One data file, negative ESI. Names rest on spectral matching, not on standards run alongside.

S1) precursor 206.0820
- 58.030; 333 <C2H4NO->
- 70.030; 140 <C3H4NO->
- 72.009; 49 <C2H2NO2->
- 91.055; 131 <C7H7- (*Cc1ccccc1)>
- 147.045; 352 <C9H7O2- (*C(Cc1ccccc1)C(=O)O)>
- 164.072; 999 <C9H10NO2->
- 165.074; 29
- 206.082; 438 <C11H12NO3- precursor>
-> Level 2: N-acetylphenylalanine | C11H13NO3 | [M-H]- | CC(=O)NC(Cc1ccccc1)C(=O)O. Belongs to Organic acids and derivatives > Carboxylic acids and derivatives. Energy setting: 27.5.

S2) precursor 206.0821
- 58.030; 342 <C2H4NO->
- 70.030; 121 <C3H4NO->
- 72.009; 48 <C2H2NO2->
- 91.055; 149 <C7H7- (*Cc1ccccc1)>
- 147.045; 346 <C9H7O2- (*C(Cc1ccccc1)C(=O)O)>
- 164.072; 999 <C9H10NO2->
- 165.075; 29
- 206.082; 437 <C11H12NO3- precursor>
-> Putatively N-acetylphenylalanine (C11H13NO3, [M-H]-): CC(=O)NC(Cc1ccccc1)C(=O)O. Energy setting: 27.5.

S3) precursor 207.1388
- 55.019; 19
- 57.034; 757 <C3H5O->
- 59.014; 632 <C2H3O2->
- 69.035; 66 <C4H5O->
- 71.014; 61 <C3H3O2->
- 71.050; 33 <C4H7O->
- 75.009; 45
- 85.029; 67 <C4H5O2->
- 91.019; 22
- 95.050; 35 <C6H7O->
- 97.030; 25
- 99.009; 33
- 101.024; 37
- 109.066; 112 <C7H9O->
- 121.066; 32 <C8H9O->
- 123.045; 25
- 129.019; 184
- 133.066; 41 <C9H9O->
- 135.009; 26
- 135.046; 21
- 137.097; 203 <C9H13O->
- 139.076; 61 <C8H11O2->
- 147.030; 94
- 149.024; 33
- 149.097; 41 <C10H13O->
- 151.076; 23
- 163.003; 21
- 163.076; 28
- 163.114; 23
- 165.128; 34 <C11H17O->
- 177.019; 205
- 178.998; 33
- 189.128; 44 <C13H17O->
- 192.043; 215
- 192.116; 475 <C12H16O2-•>
- 207.139; 999 <C13H19O2- precursor>
-> The ion is C13H19O2-. Energy setting: 27.5.

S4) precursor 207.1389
- 55.019; 19
- 57.034; 786 <C3H5O->
- 59.014; 524 <C2H3O2->
- 69.035; 55 <C4H5O->
- 70.888; 23
- 71.014; 56 <C3H3O2->
- 71.050; 17
- 75.009; 56
- 85.029; 57 <C4H5O2->
- 95.050; 28
- 97.029; 33 <C5H5O2->
- 99.009; 17
- 101.024; 22
- 109.066; 129 <C7H9O->
- 121.066; 39 <C8H9O->
- 123.045; 18
- 123.081; 19
- 129.019; 165
- 133.066; 36 <C9H9O->
- 137.097; 217 <C9H13O->
- 139.076; 53 <C8H11O2->
- 147.030; 85
- 149.025; 28
- 149.097; 39 <C10H13O->
- 151.077; 25
- 163.004; 20
- 163.076; 18
- 163.113; 20
- 165.128; 29
- 177.019; 140
- 178.999; 32
- 189.129; 37 <C13H17O->
- 192.043; 164
- 192.116; 427 <C12H16O2-•>
- 193.118; 22
- 207.139; 999 <C13H19O2- precursor>
-> The ion is C13H19O2-. Energy setting: 27.5.

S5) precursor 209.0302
- 55.019; 21
- 57.034; 233 <C3H5O->
- 59.014; 204 <C2H3O2->
- 69.961; 52
- 71.014; 221 <C3H3O2->
- 72.993; 62 <C2HO3->
- 73.029; 29
- 75.009; 190 <C2H3O3->
- 78.959; 27
- 83.014; 64 <C4H3O2->
- 85.029; 609 <C4H5O2->
- 87.009; 761 <C3H3O3->
- 89.024; 84 <C3H5O3->
- 96.960; 36
- 99.009; 110 <C4H3O3->
- 100.988; 71 <C3HO4->
- 101.024; 51 <C4H5O3->
- 104.051; 27
- 111.009; 105 <C5H3O3->
- 112.988; 239 <C4HO4->
- 115.004; 32
- 118.998; 75 <C3H3O5->
- 121.030; 30
- 124.988; 41
- 129.019; 284 <C5H5O4->
- 133.014; 54 <C4H5O5->
- 142.999; 999 <C5H3O5->
- 144.002; 28
- 147.030; 123 <C5H7O5->
- 148.041; 37
- 159.030; 21
- 165.041; 110 <C5H9O6->
- 166.051; 123
- 173.009; 280 <C6H5O6->
- 191.020; 142 <C6H7O7->
- 209.030; 139 <C6H9O8- precursor>
-> Likely formula C6H10O8 ([M-H]-, ion C6H9O8-). Energy setting: 27.5.
Candidates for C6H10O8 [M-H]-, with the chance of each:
  Mucic acid, O=C(O)C(O)C(O)C(O)C(O)C(=O)O 0.13
  3-(hydroperoxymethyl)-2,3-dihydroxypentanedioic acid, O=C(O)CC(O)(COO)C(O)C(=O)O 0.04
  something else 0.83

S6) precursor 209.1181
- 57.034; 23 <C3H5O->
- 59.014; 999 <C2H3O2- acetate or sugar cross-ring ion>
- 97.066; 25 <C6H9O->
- 109.066; 23 <C7H9O->
- 121.030; 70
- 165.128; 41 <C11H17O->
- 209.118; 165 <C12H17O3- precursor>
-> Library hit: Jasmonic acid; C12H18O3; [M-H]-; CCC=CCC1C(=O)CCC1CC(=O)O. Belongs to Lipids and lipid-like molecules / Fatty Acyls. Energy setting: 27.5.

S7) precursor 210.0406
- 103.043; 22
- 104.051; 326 <C7H6N->
- 120.046; 52 <C7H6NO->
- 148.040; 541 <C8H6NO2->
- 166.051; 999 <C8H8NO3->
- 167.054; 28
- 210.040; 151 <C9H8NO5- precursor>
-> Likely formula C9H9NO5 ([M-H]-, ion C9H8NO5-). Energy setting: 27.5.
Candidates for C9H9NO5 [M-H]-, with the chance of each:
  Betalamic acid, O=CC=C1C=C(C(=O)O)NC(C(=O)O)C1 0.07
  O=C(O)C(=O)C=CC1=CNC(C(=O)O)C1 0.06
  O=CC(C(=O)O)=C1C=CNC(C(=O)O)C1 0.05
  something else 0.82

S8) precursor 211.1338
- 69.034; 6 <C4H5O->
- 70.938; 5
- 70.941; 7
- 165.128; 5
- 167.144; 13 <C11H19O->
- 183.139; 127 <C11H19O2->
- 193.123; 31 <C12H17O2->
- 211.134; 999 <C12H19O3- precursor>
-> The ion is C12H19O3-. Likely class: Fatty Acyls. Energy setting: 27.5.

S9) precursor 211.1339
- 59.014; 7 <C2H3O2->
- 69.034; 8 <C4H5O->
- 167.108; 7 <C10H15O2->
- 167.144; 14 <C11H19O->
- 183.139; 126 <C11H19O2->
- 193.123; 34 <C12H17O2->
- 211.134; 999 <C12H19O3- precursor>
-> The ion is C12H19O3-. Likely class: Fatty Acyls. Energy setting: 27.5.

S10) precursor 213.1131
- 151.113; 135 <C10H15O->
- 169.123; 999 <C10H17O2->
- 170.127; 30
- 213.113; 171 <C11H17O4- precursor>
-> Likely formula C11H18O4 ([M-H]-, ion C11H17O4-). Energy setting: 27.5.

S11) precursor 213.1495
- 59.014; 6 <C2H3O2->
- 167.144; 13 <C11H19O->
- 183.139; 52 <C11H19O2->
- 195.139; 149 <C12H19O2->
- 196.141; 5
- 211.134; 15
- 213.149; 999 <C12H21O3- precursor>
-> The ion is C12H21O3-. Energy setting: 27.5.

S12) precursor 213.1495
- 177.129; 6
- 183.139; 241 <C11H19O2->
- 184.143; 8
- 195.139; 207 <C12H19O2->
- 196.143; 6
- 211.134; 7
- 213.149; 999 <C12H21O3- precursor>
-> The ion is C12H21O3-. Energy setting: 27.5.

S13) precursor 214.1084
- 57.034; 32
- 72.045; 290 <C3H6NO->
- 82.030; 20
- 84.045; 25
- 140.108; 70 <C8H14NO->
- 142.124; 999 <C8H16NO->
- 168.103; 558 <C9H14NO2->
- 170.119; 486 <C9H16NO2->
- 171.151; 21
- 197.129; 89
- 214.108; 573 <C10H16NO4- precursor>
-> The ion is C10H16NO4-. Energy setting: 27.5.

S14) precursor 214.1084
- 57.034; 38
- 72.045; 261 <C3H6NO->
- 83.014; 27
- 140.108; 70 <C8H14NO->
- 142.124; 999 <C8H16NO->
- 143.127; 26
- 168.103; 529 <C9H14NO2->
- 170.119; 535 <C9H16NO2->
- 197.129; 43
- 214.108; 581 <C10H16NO4- precursor>
-> The ion is C10H16NO4-. Energy setting: 27.5.

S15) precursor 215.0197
- 55.019; 287 <C3H3O->
- 59.014; 30
- 67.019; 30
- 71.014; 83 <C3H3O2->
- 83.014; 999 <C4H3O2->
- 87.009; 24
- 97.066; 134
- 98.001; 62
- 99.009; 112 <C4H3O3->
- 109.066; 104
- 111.009; 188 <C5H3O3->
- 115.040; 45 <C5H7O3->
- 123.045; 24
- 125.024; 68 <C6H5O3->
- 127.077; 45
- 135.045; 26
- 139.004; 108
- 143.035; 420 <C6H7O4->
- 144.009; 33
- 153.056; 27
- 156.007; 64
- 171.066; 21
- 187.996; 44
- 215.018; 151 <C8H7O7- precursor>
-> Likely formula C8H8O7 ([M-H]-, ion C8H7O7-). Energy setting: 27.5.

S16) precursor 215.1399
- 72.009; 28 <C2H2NO2->
- 74.025; 66 <C2H4NO2->
- 82.030; 83 <C4H4NO->
- 84.045; 151 <C4H6NO->
- 86.025; 34 <C3H4NO2->
- 127.051; 20
- 128.035; 130 <C5H6NO3->
- 128.108; 22
- 141.103; 62 <C7H13N2O->
- 154.123; 18
- 167.119; 46 <C9H15N2O->
- 169.134; 64 <C9H17N2O->
- 171.150; 84 <C9H19N2O->
- 195.114; 16
- 197.129; 658 <C10H17N2O2->
- 198.132; 19
- 215.140; 999 <C10H19N2O3- precursor>
-> The ion is C10H19N2O3-. Likely class: Carboxylic acids and derivatives. Energy setting: 27.5.

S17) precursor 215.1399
- 58.030; 15
- 72.009; 26
- 74.025; 81 <C2H4NO2->
- 82.030; 89 <C4H4NO->
- 84.045; 179 <C4H6NO->
- 86.025; 32 <C3H4NO2->
- 127.052; 15
- 128.035; 145 <C5H6NO3->
- 128.108; 29 <C7H14NO->
- 141.103; 69 <C7H13N2O->
- 142.124; 15
- 154.124; 15
- 167.119; 49 <C9H15N2O->
- 169.134; 70 <C9H17N2O->
- 171.150; 91 <C9H19N2O->
- 195.114; 17
- 197.129; 711 <C10H17N2O2->
- 198.133; 21
- 215.140; 999 <C10H19N2O3- precursor>
-> The ion is C10H19N2O3-. Likely class: Carboxylic acids and derivatives. Energy setting: 27.5.

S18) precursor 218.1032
- 59.014; 30 <C2H3O2- acetate or sugar cross-ring ion>
- 71.014; 102 <C3H3O2->
- 71.050; 159 <C4H7O- (*C(C)(C)CO)>
- 88.040; 999 <C3H6NO2->
- 99.045; 65 <C5H7O2->
- 116.072; 26 <C5H10NO2->
- 146.082; 460 <C6H12NO3- (*NC(=O)C(O)C(C)(C)CO)>
- 174.020; 20
- 218.103; 312 <C9H16NO5- precursor>
-> Putatively pantothenic acid (C9H17NO5, [M-H]-): CC(C)(CO)C(O)C(=O)NCCC(=O)O. Energy setting: 27.5.

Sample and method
Source given for the study: Erythrina variegata
Instrument: Q Exactive
Project: Reference metabolome of Erythrina variegata, several tissues, redundant spectra removed
